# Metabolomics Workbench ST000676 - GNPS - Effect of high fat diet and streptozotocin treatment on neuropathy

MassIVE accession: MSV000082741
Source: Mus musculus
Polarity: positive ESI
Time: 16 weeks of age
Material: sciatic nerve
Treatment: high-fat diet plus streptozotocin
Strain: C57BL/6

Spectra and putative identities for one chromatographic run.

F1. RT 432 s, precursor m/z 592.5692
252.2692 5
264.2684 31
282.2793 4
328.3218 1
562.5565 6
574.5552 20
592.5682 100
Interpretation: [M+H]+ of Cer 18:1;O2/20:1, C38H73NO3 (rule-based lipid annotation).
Annotated peaks: 252.2692: C17H34N+; 264.2684: C18H34N+; 282.2793: C18H36NO+; 328.3218: C20H42NO2+; 562.5565: C37H72NO2+ (loss of CH2O); 574.5552: C38H72NO2+ (loss of H2O); 592.5682: C38H74NO3+ precursor

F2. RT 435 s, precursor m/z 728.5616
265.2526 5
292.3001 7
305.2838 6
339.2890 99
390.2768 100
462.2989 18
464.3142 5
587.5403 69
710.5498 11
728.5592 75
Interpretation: Likely formula C41H78NO7P ([M+H]+, ion C41H79NO7P+). (p = 0.98).
Annotated peaks: 265.2526: C18H33O+; 292.3001: C20H38N+; 305.2838: C21H37O+; 339.2890: C21H39O3+; 462.2989: C23H45NO6P+; 464.3142: C23H47NO6P+; 587.5403: C39H71O3+ (loss of C2H8NO4P); 710.5498: C41H77NO6P+ (loss of H2O); 728.5592: C41H79NO7P+ precursor

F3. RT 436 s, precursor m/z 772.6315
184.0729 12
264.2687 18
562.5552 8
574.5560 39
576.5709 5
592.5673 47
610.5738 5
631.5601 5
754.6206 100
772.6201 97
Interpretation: Lipid HexCer 38:1;O3 (C44H85NO9, [M+H]+); chains and positions are not fixed. (p = 0.98).
Annotated peaks: 184.0729: C9H12O4+•; 264.2687: C18H34N+; 562.5552: C37H72NO2+; 574.5560: C38H72NO2+ (loss of C6H14O7); 576.5709: C38H74NO2+ (loss of C6H12O7); 592.5673: C38H74NO3+ (loss of C6H12O6); 610.5738: C38H76NO4+ (loss of C6H10O5); 754.6206: C44H84NO8+ (loss of H2O); 772.6201: C44H86NO9+ precursor

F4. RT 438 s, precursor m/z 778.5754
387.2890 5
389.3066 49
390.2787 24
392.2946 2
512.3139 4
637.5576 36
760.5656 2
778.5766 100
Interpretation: Likely formula C45H80NO7P ([M+H]+, ion C45H81NO7P+). (p = 0.99).
Annotated peaks: 387.2890: C25H39O3+; 392.2946: C27H38NO+; 512.3139: C27H47NO6P+; 637.5576: C43H73O3+ (loss of C2H8NO4P); 760.5656: C45H79NO6P+ (loss of H2O); 778.5766: C45H81NO7P+ precursor

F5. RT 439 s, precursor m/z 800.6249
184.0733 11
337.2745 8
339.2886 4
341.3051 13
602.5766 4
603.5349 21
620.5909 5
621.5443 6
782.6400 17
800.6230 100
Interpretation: Level 3: MGDG 36:2 | C45H82O10 | [M+NH4]+. Sum composition; the individual chains are not resolved.
Annotated peaks: 337.2745: C21H37O3+; 339.2886: C21H39O3+; 341.3051: C21H41O3+; 602.5766: C44H74+•; 603.5349: C39H71O4+ (loss of C6H15NO6); 620.5909: C44H76O+•; 621.5443: C39H73O5+ (loss of C6H13NO5); 800.6230: C45H86NO10+ precursor

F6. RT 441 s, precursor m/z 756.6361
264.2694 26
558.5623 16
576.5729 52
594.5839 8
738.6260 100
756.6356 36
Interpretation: Likely formula C44H85NO8 ([M+H]+, ion C44H86NO8+). (p = 0.97).
Annotated peaks: 264.2694: C18H34N+; 558.5623: C38H72NO+ (loss of C6H14O7); 576.5729: C38H74NO2+ (loss of C6H12O6); 594.5839: C38H76NO3+ (loss of C6H10O5); 738.6260: C44H84NO7+ (loss of H2O); 756.6356: C44H86NO8+ precursor

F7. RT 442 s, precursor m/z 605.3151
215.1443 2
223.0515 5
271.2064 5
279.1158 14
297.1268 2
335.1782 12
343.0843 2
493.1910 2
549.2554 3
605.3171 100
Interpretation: Bis (2,4-di-tert-butylphenyl) pentaerythritol diphosphite, C33H50O6P2, [M+H]+, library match (level 2). SMILES CC(C)(C)c1ccc(OP2OCC3(CO2)COP(Oc2ccc(C(C)(C)C)cc2C(C)(C)C)OC3)c(C(C)(C)C)c1.
Annotated peaks: 223.0515: C11H12O3P+; 271.2064: C19H27O+; 297.1268: C22H17O+; 335.1782: C19H28O3P+; 605.3171: C33H51O6P2+ precursor

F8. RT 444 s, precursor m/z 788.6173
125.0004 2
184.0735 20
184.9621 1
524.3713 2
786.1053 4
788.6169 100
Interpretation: [M+H]+ of PC 36:1, C44H86NO8P (rule-based lipid annotation). Sum composition; the individual chains are not resolved.
Annotated peaks: 125.0004: C2H6O4P+; 184.0735: C5H15NO4P+; 524.3713: C26H55NO7P+; 788.6169: C44H87NO8P+ precursor

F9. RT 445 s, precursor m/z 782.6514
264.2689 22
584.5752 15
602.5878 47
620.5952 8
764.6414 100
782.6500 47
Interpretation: Likely formula C46H87NO8 ([M+H]+, ion C46H88NO8+). (p = 0.94).
Annotated peaks: 264.2689: C18H34N+; 584.5752: C40H74NO+ (loss of C6H14O7); 602.5878: C40H76NO2+ (loss of C6H12O6); 620.5952: C40H78NO3+ (loss of C6H10O5); 764.6414: C46H86NO7+ (loss of H2O); 782.6500: C46H88NO8+ precursor

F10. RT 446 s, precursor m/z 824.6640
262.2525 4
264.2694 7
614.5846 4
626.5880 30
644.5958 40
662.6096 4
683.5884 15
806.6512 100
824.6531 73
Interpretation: Likely formula C48H89NO9 ([M+H]+, ion C48H90NO9+). (p = 0.99).
Annotated peaks: 262.2525: C18H32N+; 264.2694: C18H34N+; 614.5846: C41H76NO2+; 626.5880: C42H76NO2+ (loss of C6H14O7); 644.5958: C42H78NO3+ (loss of C6H12O6); 662.6096: C42H80NO4+ (loss of C6H10O5); 806.6512: C48H88NO8+ (loss of H2O); 824.6531: C48H90NO9+ precursor

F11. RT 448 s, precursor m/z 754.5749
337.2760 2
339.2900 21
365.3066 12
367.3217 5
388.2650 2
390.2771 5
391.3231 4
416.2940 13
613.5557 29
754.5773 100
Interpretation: Lipid PE O-38:4 (C43H80NO7P, [M+H]+); chains and positions are not fixed. (p = 0.99).
Annotated peaks: 339.2900: C21H39O3+; 367.3217: C23H43O3+; 388.2650: C27H34NO+; 416.2940: C22H43NO4P+; 613.5557: C41H73O3+ (loss of C2H8NO4P); 754.5773: C43H81NO7P+ precursor

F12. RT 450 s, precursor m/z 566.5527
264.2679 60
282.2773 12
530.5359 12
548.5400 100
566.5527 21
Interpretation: Lipid: Cer 18:1;O2/18:0 (C36H71NO3, [M+H]+).
Annotated peaks: 264.2679: C18H34N+; 282.2773: C18H36NO+; 548.5400: C36H70NO2+ (loss of H2O); 566.5527: C36H72NO3+ precursor

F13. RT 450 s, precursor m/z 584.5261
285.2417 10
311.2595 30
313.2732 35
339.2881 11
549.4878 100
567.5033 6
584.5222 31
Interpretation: diacylglycerol; DG 16:0_16:1; C35H66O5; [M+NH4]+.
Annotated peaks: 285.2417: C17H33O3+; 311.2595: C19H35O3+; 313.2732: C19H37O3+; 339.2881: C21H39O3+; 549.4878: C35H65O4+ (loss of H2O + NH3); 584.5222: C35H70NO5+ precursor

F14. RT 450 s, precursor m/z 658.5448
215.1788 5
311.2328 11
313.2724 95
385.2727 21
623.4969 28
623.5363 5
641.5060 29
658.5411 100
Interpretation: Fragments are those of a diacylglycerol. Mass fits DG 16:0_22:6, C41H68O5, as [M+NH4]+.
Annotated peaks: 215.1788: C16H23+; 313.2724: C19H37O3+; 385.2727: C25H37O3+; 658.5411: C41H72NO5+ precursor

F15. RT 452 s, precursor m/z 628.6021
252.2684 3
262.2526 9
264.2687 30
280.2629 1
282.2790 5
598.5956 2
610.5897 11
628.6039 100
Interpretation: Ion formula C42H78NO2+; adduct and structure open. (p = 0.99).
Annotated peaks: 252.2684: C17H34N+; 262.2526: C18H32N+; 264.2687: C18H34N+; 280.2629: C18H34NO+; 282.2790: C18H36NO+; 610.5897: C42H76NO+ (loss of H2O); 628.6039: C42H78NO2+ precursor

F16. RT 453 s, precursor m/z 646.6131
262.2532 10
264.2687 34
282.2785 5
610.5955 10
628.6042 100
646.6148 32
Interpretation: [M+H]+ of Cer 42:3;O2, C42H79NO3 (rule-based lipid annotation).
Annotated peaks: 262.2532: C18H32N+; 264.2687: C18H34N+; 282.2785: C18H36NO+; 628.6042: C42H78NO2+ (loss of H2O); 646.6148: C42H80NO3+ precursor

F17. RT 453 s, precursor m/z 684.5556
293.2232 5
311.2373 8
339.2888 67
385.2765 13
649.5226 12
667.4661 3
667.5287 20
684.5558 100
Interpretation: Lipid: DG 18:1_22:6 (C43H70O5, [M+NH4]+).
Annotated peaks: 311.2373: C22H31O+; 339.2888: C21H39O3+; 667.5287: C43H71O5+ (loss of NH3); 684.5558: C43H74NO5+ precursor

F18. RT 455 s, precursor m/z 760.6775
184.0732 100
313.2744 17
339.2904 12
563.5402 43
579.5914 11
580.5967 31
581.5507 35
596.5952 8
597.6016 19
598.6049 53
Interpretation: Unknown.

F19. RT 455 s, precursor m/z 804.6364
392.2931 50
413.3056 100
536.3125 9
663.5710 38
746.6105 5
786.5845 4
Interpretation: Lipid HexCer 40:2;O2 (C46H87NO8, [M+Na]+); chains and positions are not fixed. This ion alone may not settle the call. (p = 0.92).
Annotated peaks: 413.3056: C27H41O3+

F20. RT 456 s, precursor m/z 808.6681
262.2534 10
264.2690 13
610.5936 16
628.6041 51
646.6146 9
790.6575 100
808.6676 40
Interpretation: Likely formula C48H89NO8 ([M+H]+, ion C48H90NO8+). (p = 0.99).
Annotated peaks: 262.2534: C18H32N+; 264.2690: C18H34N+; 610.5936: C42H76NO+ (loss of C6H14O7); 628.6041: C42H78NO2+ (loss of C6H12O6); 646.6146: C42H80NO3+ (loss of C6H10O5); 790.6575: C48H88NO7+ (loss of H2O); 808.6676: C48H90NO8+ precursor

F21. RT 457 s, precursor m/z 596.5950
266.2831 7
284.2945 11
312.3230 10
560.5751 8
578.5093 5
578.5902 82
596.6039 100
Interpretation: Cer 38:0;O2, C38H77NO3, [M+H]+ (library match). Sum composition; the individual chains are not resolved.
Annotated peaks: 266.2831: C18H36N+; 284.2945: C18H38NO+; 560.5751: C38H74NO+ (loss of 2 H2O); 596.6039: C38H78NO3+ precursor

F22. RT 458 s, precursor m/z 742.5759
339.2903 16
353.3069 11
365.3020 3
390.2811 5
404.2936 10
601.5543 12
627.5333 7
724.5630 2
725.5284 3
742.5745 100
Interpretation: Likely formula C42H80NO7P ([M+H]+, ion C42H81NO7P+). (p = 0.97).
Annotated peaks: 339.2903: C21H39O3+; 390.2811: C27H36NO+; 601.5543: C40H73O3+ (loss of C2H8NO4P); 627.5333: C41H71O4+ (loss of CH10NO3P); 724.5630: C42H79NO6P+ (loss of H2O); 742.5745: C42H81NO7P+ precursor

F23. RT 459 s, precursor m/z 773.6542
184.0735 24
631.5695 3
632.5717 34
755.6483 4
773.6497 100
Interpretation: Lipid SM 39:1;O2 (C44H89N2O6P, [M+H]+); chains and positions are not fixed. (p = 0.97).
Annotated peaks: 184.0735: C5H15NO4P+; 632.5717: C37H79NO4P+ (loss of C7H11NO2); 773.6497: C44H90N2O6P+ precursor

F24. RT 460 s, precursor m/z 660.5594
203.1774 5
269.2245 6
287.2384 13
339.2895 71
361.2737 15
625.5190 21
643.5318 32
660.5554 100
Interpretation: Lipid: DG 18:1_20:4 (C41H70O5, [M+NH4]+).
Annotated peaks: 269.2245: C20H29+; 287.2384: C20H31O+; 339.2895: C21H39O3+; 361.2737: C23H37O3+; 625.5190: C41H69O4+ (loss of H2O + NH3); 643.5318: C41H71O5+ (loss of NH3); 660.5554: C41H74NO5+ precursor

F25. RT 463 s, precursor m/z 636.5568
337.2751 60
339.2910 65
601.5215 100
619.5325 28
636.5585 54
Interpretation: Ion formula C39H74NO5+; adduct and structure open. Class: Glycerolipids. (p = 1.00).
Annotated peaks: 337.2751: C21H37O3+; 601.5215: C39H69O4+ (loss of H2O + NH3); 619.5325: C39H71O5+ (loss of NH3); 636.5585: C39H74NO5+ precursor

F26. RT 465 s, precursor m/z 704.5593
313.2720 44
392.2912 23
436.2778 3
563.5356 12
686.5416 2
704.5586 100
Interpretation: Likely formula C39H78NO7P ([M+H]+, ion C39H79NO7P+). (p = 0.99).
Annotated peaks: 313.2720: C19H37O3+; 392.2912: C20H43NO4P+; 563.5356: C37H71O3+ (loss of C2H8NO4P); 704.5586: C39H79NO7P+ precursor

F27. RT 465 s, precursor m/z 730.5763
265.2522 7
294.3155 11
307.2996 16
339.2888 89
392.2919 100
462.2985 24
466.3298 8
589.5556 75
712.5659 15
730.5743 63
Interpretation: Likely formula C41H80NO7P ([M+H]+, ion C41H81NO7P+). Class: Glycerophospholipids. (p = 0.99).
Annotated peaks: 265.2522: C18H33O+; 294.3155: C20H40N+; 307.2996: C21H39O+; 339.2888: C21H39O3+; 462.2985: C23H45NO6P+; 466.3298: C23H49NO6P+; 589.5556: C39H73O3+ (loss of C2H8NO4P); 712.5659: C41H79NO6P+ (loss of H2O); 730.5743: C41H81NO7P+ precursor

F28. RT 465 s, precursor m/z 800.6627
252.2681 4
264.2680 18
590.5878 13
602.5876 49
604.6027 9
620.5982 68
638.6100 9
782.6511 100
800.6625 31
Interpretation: Likely formula C46H89NO9 ([M+H]+, ion C46H90NO9+). (p = 1.00).
Annotated peaks: 252.2681: C17H34N+; 264.2680: C18H34N+; 590.5878: C39H76NO2+; 602.5876: C40H76NO2+ (loss of C6H14O7); 604.6027: C40H78NO2+ (loss of C6H12O7); 620.5982: C40H78NO3+ (loss of C6H12O6); 638.6100: C40H80NO4+ (loss of C6H10O5); 782.6511: C46H88NO8+ (loss of H2O); 800.6625: C46H90NO9+ precursor

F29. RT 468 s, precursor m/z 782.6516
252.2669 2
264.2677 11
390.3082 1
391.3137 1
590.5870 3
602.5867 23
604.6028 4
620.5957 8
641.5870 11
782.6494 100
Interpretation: Lipid: HexCer 18:1;O2/22:1 (C46H87NO8, [M+H]+). Double-bond positions are not determined. Possibly an in-source product of F28.
Annotated peaks: 252.2669: C17H34N+; 264.2677: C18H34N+; 590.5870: C39H76NO2+ (loss of C7H12O6); 602.5867: C40H76NO2+ (loss of C6H12O6); 604.6028: C40H78NO2+ (loss of C6H10O6); 620.5957: C40H78NO3+ (loss of C6H10O5); 641.5870: C43H77O3+ (loss of C3H11NO5); 782.6494: C46H88NO8+ precursor

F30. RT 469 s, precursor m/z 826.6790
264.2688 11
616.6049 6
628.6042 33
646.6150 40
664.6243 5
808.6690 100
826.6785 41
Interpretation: Likely formula C48H91NO9 ([M+H]+, ion C48H92NO9+). (p = 0.99).
Annotated peaks: 264.2688: C18H34N+; 616.6049: C41H78NO2+; 628.6042: C42H78NO2+ (loss of C6H14O7); 646.6150: C42H80NO3+ (loss of C6H12O6); 664.6243: C42H82NO4+ (loss of C6H10O5); 808.6690: C48H90NO8+ (loss of H2O); 826.6785: C48H92NO9+ precursor

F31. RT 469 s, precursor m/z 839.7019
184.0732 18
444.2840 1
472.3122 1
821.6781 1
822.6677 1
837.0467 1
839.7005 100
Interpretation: Fragments are those of a sphingomyelin. Mass fits SM 44:3;O2, C49H95N2O6P, as [M+H]+.
Annotated peaks: 184.0732: C5H15NO4P+; 444.2840: C23H43NO5P+; 822.6677: C49H93NO6P+ (loss of NH3); 839.7005: C49H96N2O6P+ precursor

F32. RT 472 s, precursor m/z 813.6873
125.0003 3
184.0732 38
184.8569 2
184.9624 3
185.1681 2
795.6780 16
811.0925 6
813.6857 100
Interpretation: SM 42:2;O2, C47H93N2O6P, [M+H]+; sphingomyelin by its class-specific fragments.
Annotated peaks: 125.0003: C2H6O4P+; 184.0732: C5H15NO4P+; 795.6780: C47H92N2O5P+ (loss of H2O); 813.6857: C47H94N2O6P+ precursor

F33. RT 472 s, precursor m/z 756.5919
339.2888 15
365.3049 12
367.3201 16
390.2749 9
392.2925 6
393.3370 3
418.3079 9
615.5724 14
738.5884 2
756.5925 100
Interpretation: Likely formula C43H82NO7P ([M+H]+, ion C43H83NO7P+). Class: Glycerophospholipids. (p = 0.99).
Annotated peaks: 339.2888: C21H39O3+; 365.3049: C23H41O3+; 367.3201: C23H43O3+; 390.2749: C20H41NO4P+; 393.3370: C25H45O3+; 418.3079: C22H45NO4P+; 615.5724: C41H75O3+ (loss of C2H8NO4P); 756.5925: C43H83NO7P+ precursor

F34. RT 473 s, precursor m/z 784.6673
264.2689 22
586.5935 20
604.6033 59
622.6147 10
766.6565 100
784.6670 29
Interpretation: Likely formula C46H89NO8 ([M+H]+, ion C46H90NO8+). Class: Sphingolipids. (p = 1.00).
Annotated peaks: 264.2689: C18H34N+; 586.5935: C40H76NO+ (loss of C6H14O7); 604.6033: C40H78NO2+ (loss of C6H12O6); 622.6147: C40H80NO3+ (loss of C6H10O5); 766.6565: C46H88NO7+ (loss of H2O); 784.6670: C46H90NO8+ precursor

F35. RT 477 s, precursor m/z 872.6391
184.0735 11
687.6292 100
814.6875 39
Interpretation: Level 3: PS 42:2 | C48H90NO10P | [M+H]+.
Annotated peaks: 687.6292: C45H83O4+ (loss of C3H8NO6P)

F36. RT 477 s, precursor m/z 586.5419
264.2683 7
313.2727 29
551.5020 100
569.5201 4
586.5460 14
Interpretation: diacylglycerol; DG 16:0_16:0; C35H68O5; [M+NH4]+. The spectrum gives chain length, not branching or attachment site.
Annotated peaks: 264.2683: C18H34N+; 313.2727: C19H37O3+; 551.5020: C35H67O4+ (loss of H2O + NH3); 586.5460: C35H72NO5+ precursor

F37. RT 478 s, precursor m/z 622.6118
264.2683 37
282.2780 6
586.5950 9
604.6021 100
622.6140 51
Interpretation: ceramide; Cer 18:1;O2/22:0; C40H79NO3; [M+H]+.
Annotated peaks: 264.2683: C18H34N+; 282.2780: C18H36NO+; 586.5950: C40H76NO+ (loss of 2 H2O); 604.6021: C40H78NO2+ (loss of H2O); 622.6140: C40H80NO3+ precursor

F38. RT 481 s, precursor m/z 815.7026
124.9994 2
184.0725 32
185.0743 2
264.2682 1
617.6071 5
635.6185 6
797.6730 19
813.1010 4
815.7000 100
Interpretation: sphingomyelin; SM 42:1;O2; C47H95N2O6P; [M+H]+.
Annotated peaks: 124.9994: C2H6O4P+; 184.0725: C5H15NO4P+; 264.2682: C18H34N+; 815.7000: C47H96N2O6P+ precursor
